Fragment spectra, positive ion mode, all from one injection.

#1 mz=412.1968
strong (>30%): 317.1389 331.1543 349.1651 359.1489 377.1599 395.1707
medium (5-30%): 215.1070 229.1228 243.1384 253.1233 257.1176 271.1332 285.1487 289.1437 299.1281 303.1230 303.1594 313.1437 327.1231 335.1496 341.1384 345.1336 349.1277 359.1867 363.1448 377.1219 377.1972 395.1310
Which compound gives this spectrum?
Ion C20H30NO8+, likely [M+NH4]+ of C20H26O8; structure open. Confidence 0.97. RT 349 s.
Fragment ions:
395.1707 C20H27O8+
377.1599 C20H25O7+
363.1448 C19H23O7+
359.1489 C20H23O6+
349.1651 C19H25O6+
349.1277 C18H21O7+
345.1336 C19H21O6+
341.1384 C20H21O5+
335.1496 C18H23O6+
331.1543 C19H23O5+
327.1231 C19H19O5+
317.1389 C18H21O5+
313.1437 C19H21O4+
303.1594 C18H23O4+
303.1230 C17H19O5+
299.1281 C18H19O4+
289.1437 C17H21O4+
285.1487 C18H21O3+
271.1332 C17H19O3+
253.1233 C17H17O2+
243.1384 C16H19O2+
229.1228 C15H17O2+
215.1070 C14H15O2+

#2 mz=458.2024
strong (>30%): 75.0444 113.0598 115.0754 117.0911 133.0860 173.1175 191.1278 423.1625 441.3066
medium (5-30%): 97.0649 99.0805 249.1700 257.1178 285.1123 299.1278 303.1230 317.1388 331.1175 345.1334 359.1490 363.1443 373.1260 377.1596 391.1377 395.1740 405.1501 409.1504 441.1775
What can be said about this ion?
Ion C21H32NO10+, likely [M+NH4]+ of C21H28O10; structure open. Confidence 0.99. RT 349 s.
Fragment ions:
409.1504 C20H25O9+
377.1596 C20H25O7+
363.1443 C19H23O7+
359.1490 C20H23O6+
345.1334 C19H21O6+
331.1175 C18H19O6+
317.1388 C18H21O5+
299.1278 C18H19O4+
249.1700 C12H25O5+
191.1278 C9H19O4+
173.1175 C9H17O3+
133.0860 C6H13O3+
117.0911 C6H13O2+
115.0754 C6H11O2+
113.0598 C6H9O2+
99.0805 C6H11O+
97.0649 C6H9O+
75.0444 C3H7O2+

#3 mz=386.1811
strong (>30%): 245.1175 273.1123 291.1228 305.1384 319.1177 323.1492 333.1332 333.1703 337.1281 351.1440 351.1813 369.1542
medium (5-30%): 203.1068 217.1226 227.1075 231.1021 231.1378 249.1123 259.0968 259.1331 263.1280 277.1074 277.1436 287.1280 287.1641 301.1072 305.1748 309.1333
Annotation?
Ion C18H28NO8+, likely [M+NH4]+ of C18H24O8; structure open. Confidence 0.99. RT 349 s.
Fragment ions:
369.1542 C18H25O8+
351.1440 C18H23O7+
337.1281 C17H21O7+
333.1332 C18H21O6+
323.1492 C17H23O6+
319.1177 C17H19O6+
309.1333 C16H21O6+
305.1384 C17H21O5+
301.1072 C17H17O5+
291.1228 C16H19O5+
287.1280 C17H19O4+
277.1436 C16H21O4+
277.1074 C15H17O5+
273.1123 C16H17O4+
263.1280 C15H19O4+
259.1331 C16H19O3+
259.0968 C15H15O4+
249.1123 C14H17O4+
245.1175 C15H17O3+
231.1378 C15H19O2+
227.1075 C15H15O2+
217.1226 C14H17O2+
203.1068 C13H15O2+

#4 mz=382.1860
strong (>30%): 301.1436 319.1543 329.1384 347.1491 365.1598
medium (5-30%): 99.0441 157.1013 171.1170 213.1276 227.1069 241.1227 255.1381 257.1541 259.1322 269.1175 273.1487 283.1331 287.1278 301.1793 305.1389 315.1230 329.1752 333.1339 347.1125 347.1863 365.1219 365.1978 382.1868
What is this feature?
Ion C19H28NO7+, likely [M+NH4]+ of C19H24O7; structure open. Confidence 0.97. RT 350 s.
Fragment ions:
382.1868 precursor
365.1598 C19H25O7+
347.1491 C19H23O6+
333.1339 C18H21O6+
329.1384 C19H21O5+
319.1543 C18H23O5+
315.1230 C18H19O5+
305.1389 C17H21O5+
301.1436 C18H21O4+
287.1278 C17H19O4+
283.1331 C18H19O3+
273.1487 C17H21O3+
269.1175 C17H17O3+
259.1322 C16H19O3+
257.1541 C17H21O2+
255.1381 C17H19O2+
241.1227 C16H17O2+
213.1276 C15H17O+
171.1170 C13H15+
157.1013 C12H13+
99.0441 C5H7O2+

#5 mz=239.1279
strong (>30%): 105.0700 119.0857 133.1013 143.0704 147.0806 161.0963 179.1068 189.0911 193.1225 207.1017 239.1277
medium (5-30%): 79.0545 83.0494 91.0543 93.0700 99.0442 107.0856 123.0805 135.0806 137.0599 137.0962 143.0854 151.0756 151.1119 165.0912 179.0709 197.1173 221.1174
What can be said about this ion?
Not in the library, but it fragments like Methyl jasmonate (CCC=CCC1C(=O)CCC1CC(=O)OC) offset by +13.9793 = +O -H2. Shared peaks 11, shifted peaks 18. So [M+H]+ of C13H18O4. Treat the relationship as a lead only. RT 350 s.
Fragment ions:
239.1277 precursor
221.1174 C13H17O3+
207.1017 C12H15O3+
193.1225 C12H17O2+
189.0911 C12H13O2+
179.1068 C11H15O2+
179.0709 C10H11O3+
165.0912 C10H13O2+
161.0963 C11H13O+
151.1119 C10H15O+
151.0756 C9H11O2+
147.0806 C10H11O+
137.0962 C9H13O+
137.0599 C8H9O2+
135.0806 C9H11O+
133.1013 C10H13+
123.0805 C8H11O+
119.0857 C9H11+
107.0856 C8H11+
105.0700 C8H9+
99.0442 C5H7O2+
93.0700 C7H9+
91.0543 C7H7+
83.0494 C5H7O+
79.0545 C6H7+

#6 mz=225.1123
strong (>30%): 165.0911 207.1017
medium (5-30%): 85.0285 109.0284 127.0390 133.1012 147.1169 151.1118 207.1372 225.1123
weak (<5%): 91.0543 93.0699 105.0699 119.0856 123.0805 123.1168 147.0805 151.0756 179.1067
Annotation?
Composition C12H17O4+; not identified further. Confidence 1.00. RT 351 s.
Fragment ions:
225.1123 precursor
207.1017 C12H15O3+
165.0911 C10H13O2+
151.1118 C10H15O+
147.1169 C11H15+
133.1012 C10H13+
127.0390 C6H7O3+
119.0856 C9H11+
109.0284 C6H5O2+
85.0285 C4H5O2+

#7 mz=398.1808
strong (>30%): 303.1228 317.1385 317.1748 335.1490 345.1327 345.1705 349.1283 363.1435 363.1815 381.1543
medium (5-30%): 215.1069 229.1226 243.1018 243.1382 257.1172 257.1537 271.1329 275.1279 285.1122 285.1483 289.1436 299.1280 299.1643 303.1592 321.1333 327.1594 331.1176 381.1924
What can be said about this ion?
Ion C19H28NO8+, likely [M+NH4]+ of C19H24O8; structure open. Confidence 1.00. RT 352 s.
Fragment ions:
381.1543 C19H25O8+
363.1435 C19H23O7+
349.1283 C18H21O7+
345.1327 C19H21O6+
335.1490 C18H23O6+
331.1176 C18H19O6+
321.1333 C17H21O6+
317.1385 C18H21O5+
303.1592 C18H23O4+
303.1228 C17H19O5+
299.1280 C18H19O4+
289.1436 C17H21O4+
285.1483 C18H21O3+
285.1122 C17H17O4+
275.1279 C16H19O4+
271.1329 C17H19O3+
257.1537 C17H21O2+
257.1172 C16H17O3+
243.1382 C16H19O2+
229.1226 C15H17O2+
215.1069 C14H15O2+

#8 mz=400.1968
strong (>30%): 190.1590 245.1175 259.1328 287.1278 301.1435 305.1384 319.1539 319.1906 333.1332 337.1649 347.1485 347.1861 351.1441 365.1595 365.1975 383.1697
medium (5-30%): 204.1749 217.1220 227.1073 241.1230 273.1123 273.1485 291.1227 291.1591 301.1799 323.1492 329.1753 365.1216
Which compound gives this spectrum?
Composition C19H30NO8+; not identified further. Confidence 1.00. RT 354 s.
Fragment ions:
383.1697 C19H27O8+
365.1595 C19H25O7+
351.1441 C18H23O7+
347.1485 C19H23O6+
337.1649 C18H25O6+
333.1332 C18H21O6+
323.1492 C17H23O6+
319.1539 C18H23O5+
305.1384 C17H21O5+
301.1435 C18H21O4+
291.1591 C17H23O4+
291.1227 C16H19O5+
287.1278 C17H19O4+
273.1485 C17H21O3+
273.1123 C16H17O4+
259.1328 C16H19O3+
241.1230 C16H17O2+
217.1220 C14H17O2+
204.1749 C14H22N+
190.1590 C13H20N+

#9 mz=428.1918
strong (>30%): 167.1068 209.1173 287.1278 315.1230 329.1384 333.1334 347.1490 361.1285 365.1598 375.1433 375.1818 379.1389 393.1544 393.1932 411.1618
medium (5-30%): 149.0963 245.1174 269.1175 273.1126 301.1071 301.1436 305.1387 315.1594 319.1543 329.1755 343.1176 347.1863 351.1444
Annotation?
Ion C20H30NO9+, likely [M+NH4]+ of C20H26O9; structure open. Confidence 0.96. RT 354 s.
Fragment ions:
393.1544 C20H25O8+
379.1389 C19H23O8+
375.1433 C20H23O7+
365.1598 C19H25O7+
361.1285 C19H21O7+
351.1444 C18H23O7+
347.1490 C19H23O6+
343.1176 C19H19O6+
333.1334 C18H21O6+
329.1384 C19H21O5+
319.1543 C18H23O5+
315.1594 C19H23O4+
315.1230 C18H19O5+
305.1387 C17H21O5+
301.1436 C18H21O4+
301.1071 C17H17O5+
287.1278 C17H19O4+
269.1175 C17H17O3+
245.1174 C15H17O3+
209.1173 C12H17O3+
167.1068 C10H15O2+
149.0963 C10H13O+

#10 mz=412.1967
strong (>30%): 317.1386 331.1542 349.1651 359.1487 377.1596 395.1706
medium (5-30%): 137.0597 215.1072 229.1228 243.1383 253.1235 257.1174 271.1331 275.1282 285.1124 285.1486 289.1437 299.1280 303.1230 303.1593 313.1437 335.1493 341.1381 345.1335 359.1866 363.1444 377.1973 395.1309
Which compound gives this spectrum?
Ion C20H30NO8+, likely [M+NH4]+ of C20H26O8; structure open. Confidence 0.96. RT 355 s.
Fragment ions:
395.1706 C20H27O8+
377.1596 C20H25O7+
363.1444 C19H23O7+
359.1487 C20H23O6+
349.1651 C19H25O6+
345.1335 C19H21O6+
341.1381 C20H21O5+
335.1493 C18H23O6+
331.1542 C19H23O5+
317.1386 C18H21O5+
313.1437 C19H21O4+
303.1593 C18H23O4+
303.1230 C17H19O5+
299.1280 C18H19O4+
289.1437 C17H21O4+
285.1486 C18H21O3+
285.1124 C17H17O4+
275.1282 C16H19O4+
271.1331 C17H19O3+
253.1235 C17H17O2+
243.1383 C16H19O2+
229.1228 C15H17O2+
215.1072 C14H15O2+
137.0597 C8H9O2+

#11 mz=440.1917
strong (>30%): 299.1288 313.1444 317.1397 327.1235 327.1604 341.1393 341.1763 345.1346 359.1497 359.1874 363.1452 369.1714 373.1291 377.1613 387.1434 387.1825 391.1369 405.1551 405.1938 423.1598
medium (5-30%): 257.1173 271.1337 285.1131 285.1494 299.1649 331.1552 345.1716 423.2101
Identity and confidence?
Ion C21H30NO9+, likely [M+NH4]+ of C21H26O9; structure open. Confidence 0.97. RT 355 s.
Fragment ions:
405.1551 C21H25O8+
387.1434 C21H23O7+
373.1291 C20H21O7+
359.1497 C20H23O6+
341.1393 C20H21O5+
331.1552 C19H23O5+
327.1235 C19H19O5+
313.1444 C19H21O4+
299.1649 C19H23O3+
299.1288 C18H19O4+
285.1494 C18H21O3+
271.1337 C17H19O3+
257.1173 C16H17O3+

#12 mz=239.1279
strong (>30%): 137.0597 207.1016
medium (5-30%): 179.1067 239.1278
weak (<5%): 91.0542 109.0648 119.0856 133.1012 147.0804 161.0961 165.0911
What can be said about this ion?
Ion C13H19O4+, likely [M+H]+ of C13H18O4; structure open. Confidence 0.77. RT 356 s.
Fragment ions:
239.1278 precursor
207.1016 C12H15O3+
179.1067 C11H15O2+
137.0597 C8H9O2+

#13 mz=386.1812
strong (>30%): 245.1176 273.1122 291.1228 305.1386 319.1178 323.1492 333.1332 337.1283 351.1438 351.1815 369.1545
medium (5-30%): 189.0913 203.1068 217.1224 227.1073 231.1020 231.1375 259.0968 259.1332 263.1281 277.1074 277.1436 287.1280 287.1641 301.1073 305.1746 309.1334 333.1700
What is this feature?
Ion C18H28NO8+, likely [M+NH4]+ of C18H24O8; structure open. Confidence 0.99. RT 356 s.
Fragment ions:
369.1545 C18H25O8+
351.1438 C18H23O7+
337.1283 C17H21O7+
333.1332 C18H21O6+
323.1492 C17H23O6+
319.1178 C17H19O6+
309.1334 C16H21O6+
305.1386 C17H21O5+
301.1073 C17H17O5+
291.1228 C16H19O5+
287.1280 C17H19O4+
277.1436 C16H21O4+
277.1074 C15H17O5+
273.1122 C16H17O4+
263.1281 C15H19O4+
259.1332 C16H19O3+
259.0968 C15H15O4+
245.1176 C15H17O3+
231.1375 C15H19O2+
227.1073 C15H15O2+
217.1224 C14H17O2+
203.1068 C13H15O2+
189.0913 C12H13O2+

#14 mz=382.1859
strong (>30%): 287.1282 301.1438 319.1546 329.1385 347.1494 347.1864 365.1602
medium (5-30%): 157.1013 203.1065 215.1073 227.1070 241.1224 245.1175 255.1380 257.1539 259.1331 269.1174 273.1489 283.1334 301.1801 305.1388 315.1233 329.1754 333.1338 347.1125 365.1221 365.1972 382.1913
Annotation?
Ion C19H28NO7+, likely [M+NH4]+ of C19H24O7; structure open. Confidence 0.97. RT 357 s.
Fragment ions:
365.1602 C19H25O7+
347.1494 C19H23O6+
333.1338 C18H21O6+
329.1385 C19H21O5+
319.1546 C18H23O5+
315.1233 C18H19O5+
305.1388 C17H21O5+
301.1438 C18H21O4+
287.1282 C17H19O4+
283.1334 C18H19O3+
273.1489 C17H21O3+
269.1174 C17H17O3+
259.1331 C16H19O3+
257.1539 C17H21O2+
255.1380 C17H19O2+
245.1175 C15H17O3+
241.1224 C16H17O2+
215.1073 C14H15O2+
203.1065 C13H15O2+
157.1013 C12H13+

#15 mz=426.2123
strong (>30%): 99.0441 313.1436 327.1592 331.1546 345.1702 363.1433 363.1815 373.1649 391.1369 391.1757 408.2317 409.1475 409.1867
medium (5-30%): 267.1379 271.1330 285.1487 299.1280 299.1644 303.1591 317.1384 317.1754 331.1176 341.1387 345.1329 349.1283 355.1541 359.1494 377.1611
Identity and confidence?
Ion C21H32NO8+, likely [M+NH4]+ of C21H28O8; structure open. Confidence 0.97. RT 358 s.
Fragment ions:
409.1867 C21H29O8+
391.1757 C21H27O7+
373.1649 C21H25O6+
363.1815 C20H27O6+
363.1433 C19H23O7+
359.1494 C20H23O6+
355.1541 C21H23O5+
349.1283 C18H21O7+
345.1702 C20H25O5+
345.1329 C19H21O6+
341.1387 C20H21O5+
331.1546 C19H23O5+
331.1176 C18H19O6+
327.1592 C20H23O4+
317.1754 C19H25O4+
317.1384 C18H21O5+
313.1436 C19H21O4+
303.1591 C18H23O4+
299.1644 C19H23O3+
299.1280 C18H19O4+
285.1487 C18H21O3+
267.1379 C18H19O2+
99.0441 C5H7O2+

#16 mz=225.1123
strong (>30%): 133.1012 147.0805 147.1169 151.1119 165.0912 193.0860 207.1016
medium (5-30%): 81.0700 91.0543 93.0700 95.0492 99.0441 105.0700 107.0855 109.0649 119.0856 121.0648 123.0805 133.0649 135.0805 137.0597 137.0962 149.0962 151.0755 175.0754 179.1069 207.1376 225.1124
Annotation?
Ion C12H17O4+, likely [M+H]+ of C12H16O4; structure open. Confidence 0.89. RT 358 s.
Fragment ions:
225.1124 precursor
207.1016 C12H15O3+
193.0860 C11H13O3+
179.1069 C11H15O2+
175.0754 C11H11O2+
165.0912 C10H13O2+
151.1119 C10H15O+
151.0755 C9H11O2+
149.0962 C10H13O+
147.1169 C11H15+
147.0805 C10H11O+
137.0962 C9H13O+
137.0597 C8H9O2+
135.0805 C9H11O+
133.1012 C10H13+
133.0649 C9H9O+
123.0805 C8H11O+
121.0648 C8H9O+
119.0856 C9H11+
109.0649 C7H9O+
107.0855 C8H11+
105.0700 C8H9+
99.0441 C5H7O2+
95.0492 C6H7O+
93.0700 C7H9+
91.0543 C7H7+
81.0700 C6H9+

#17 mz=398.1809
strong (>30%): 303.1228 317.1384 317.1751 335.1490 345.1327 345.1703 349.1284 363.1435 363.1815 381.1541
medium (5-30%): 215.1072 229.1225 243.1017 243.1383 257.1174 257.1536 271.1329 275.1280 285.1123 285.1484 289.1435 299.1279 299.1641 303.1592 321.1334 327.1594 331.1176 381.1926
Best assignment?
Ion C19H28NO8+, likely [M+NH4]+ of C19H24O8; structure open. Confidence 0.99. RT 359 s.
Fragment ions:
381.1541 C19H25O8+
363.1435 C19H23O7+
349.1284 C18H21O7+
345.1327 C19H21O6+
335.1490 C18H23O6+
331.1176 C18H19O6+
321.1334 C17H21O6+
317.1384 C18H21O5+
303.1592 C18H23O4+
303.1228 C17H19O5+
299.1279 C18H19O4+
289.1435 C17H21O4+
285.1484 C18H21O3+
285.1123 C17H17O4+
275.1280 C16H19O4+
271.1329 C17H19O3+
257.1536 C17H21O2+
257.1174 C16H17O3+
243.1383 C16H19O2+
229.1225 C15H17O2+
215.1072 C14H15O2+

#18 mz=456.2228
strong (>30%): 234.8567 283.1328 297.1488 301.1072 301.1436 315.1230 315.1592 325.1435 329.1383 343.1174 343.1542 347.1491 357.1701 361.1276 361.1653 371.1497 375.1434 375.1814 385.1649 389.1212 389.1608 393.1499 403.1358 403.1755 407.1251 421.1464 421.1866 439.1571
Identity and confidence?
Ion C22H34NO9+, likely [M+NH4]+ of C22H30O9; structure open. Confidence 0.95. RT 359 s.
Fragment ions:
421.1866 C22H29O8+
403.1755 C22H27O7+
389.1608 C21H25O7+
385.1649 C22H25O6+
375.1814 C21H27O6+
375.1434 C20H23O7+
371.1497 C21H23O6+
361.1653 C20H25O6+
361.1276 C19H21O7+
357.1701 C21H25O5+
347.1491 C19H23O6+
343.1542 C20H23O5+
343.1174 C19H19O6+
329.1383 C19H21O5+
325.1435 C20H21O4+
315.1592 C19H23O4+
297.1488 C19H21O3+

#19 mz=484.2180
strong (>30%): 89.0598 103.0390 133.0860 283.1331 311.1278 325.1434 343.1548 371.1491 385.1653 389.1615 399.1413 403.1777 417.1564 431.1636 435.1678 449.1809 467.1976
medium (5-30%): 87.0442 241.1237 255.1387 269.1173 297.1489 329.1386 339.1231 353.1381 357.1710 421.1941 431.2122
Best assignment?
Composition C23H34NO10+; not identified further. Confidence 0.95. RT 359 s.
Fragment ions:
449.1809 C23H29O9+
421.1941 C18H31NO10+•
385.1653 C22H25O6+
371.1491 C21H23O6+
357.1710 C21H25O5+
353.1381 C21H21O5+
343.1548 C20H23O5+
339.1231 C20H19O5+
325.1434 C20H21O4+
255.1387 C17H19O2+
133.0860 C6H13O3+
103.0390 C4H7O3+
89.0598 C4H9O2+
87.0442 C4H7O2+

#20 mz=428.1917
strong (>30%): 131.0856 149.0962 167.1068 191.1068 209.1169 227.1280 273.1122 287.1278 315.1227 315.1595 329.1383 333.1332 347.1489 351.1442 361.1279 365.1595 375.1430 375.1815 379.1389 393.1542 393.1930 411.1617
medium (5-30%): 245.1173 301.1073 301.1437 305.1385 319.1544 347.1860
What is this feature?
Ion C20H30NO9+, likely [M+NH4]+ of C20H26O9; structure open. Confidence 0.98. RT 360 s.
Fragment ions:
393.1542 C20H25O8+
379.1389 C19H23O8+
375.1430 C20H23O7+
365.1595 C19H25O7+
361.1279 C19H21O7+
351.1442 C18H23O7+
347.1489 C19H23O6+
333.1332 C18H21O6+
329.1383 C19H21O5+
319.1544 C18H23O5+
315.1595 C19H23O4+
315.1227 C18H19O5+
305.1385 C17H21O5+
301.1437 C18H21O4+
301.1073 C17H17O5+
287.1278 C17H19O4+
245.1173 C15H17O3+
227.1280 C12H19O4+
209.1169 C12H17O3+
191.1068 C12H15O2+
167.1068 C10H15O2+
149.0962 C10H13O+
131.0856 C10H11+

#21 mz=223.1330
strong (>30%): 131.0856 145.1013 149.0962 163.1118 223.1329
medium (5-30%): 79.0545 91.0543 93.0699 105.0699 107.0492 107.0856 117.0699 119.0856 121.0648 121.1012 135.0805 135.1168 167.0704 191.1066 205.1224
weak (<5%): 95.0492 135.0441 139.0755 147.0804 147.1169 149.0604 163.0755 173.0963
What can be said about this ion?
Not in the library, but it fragments like Methyl jasmonate (CCC=CCC1C(=O)CCC1CC(=O)OC) offset by -2.0157 = -H2. 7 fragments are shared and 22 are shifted. Ion C13H19O3+, neutral C13H18O3. Most simply two fewer hydrogens (one more ring or double bond), position undetermined. The formula is firmer than the structure. RT 361 s.
Fragment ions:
223.1329 precursor
205.1224 C13H17O2+
191.1066 C12H15O2+
173.0963 C12H13O+
167.0704 C9H11O3+
163.1118 C11H15O+
163.0755 C10H11O2+
149.0962 C10H13O+
149.0604 C9H9O2+
147.1169 C11H15+
147.0804 C10H11O+
145.1013 C11H13+
135.0441 C8H7O2+
131.0856 C10H11+
121.1012 C9H13+
121.0648 C8H9O+
119.0856 C9H11+
117.0699 C9H9+
107.0856 C8H11+
107.0492 C7H7O+
105.0699 C8H9+
95.0492 C6H7O+
93.0699 C7H9+
91.0543 C7H7+
79.0545 C6H7+

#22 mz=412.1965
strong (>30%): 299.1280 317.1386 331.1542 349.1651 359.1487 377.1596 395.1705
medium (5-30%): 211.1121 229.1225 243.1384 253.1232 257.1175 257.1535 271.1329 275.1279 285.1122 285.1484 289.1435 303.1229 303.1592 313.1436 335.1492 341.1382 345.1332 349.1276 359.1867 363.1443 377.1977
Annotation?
Ion C20H30NO8+, likely [M+NH4]+ of C20H26O8; structure open. Confidence 0.95. RT 361 s.
Fragment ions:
395.1705 C20H27O8+
377.1596 C20H25O7+
363.1443 C19H23O7+
359.1487 C20H23O6+
349.1651 C19H25O6+
349.1276 C18H21O7+
345.1332 C19H21O6+
341.1382 C20H21O5+
335.1492 C18H23O6+
331.1542 C19H23O5+
317.1386 C18H21O5+
313.1436 C19H21O4+
303.1592 C18H23O4+
303.1229 C17H19O5+
299.1280 C18H19O4+
289.1435 C17H21O4+
285.1484 C18H21O3+
285.1122 C17H17O4+
275.1279 C16H19O4+
271.1329 C17H19O3+
257.1535 C17H21O2+
253.1232 C17H17O2+
243.1384 C16H19O2+
229.1225 C15H17O2+
211.1121 C15H15O+

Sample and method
Source given for the study: Ocean Environmental Samples
MS platform: Q Exactive
Sample: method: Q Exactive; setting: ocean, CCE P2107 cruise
Title: 220420 CCEP2107JA EnvMetabOrbi
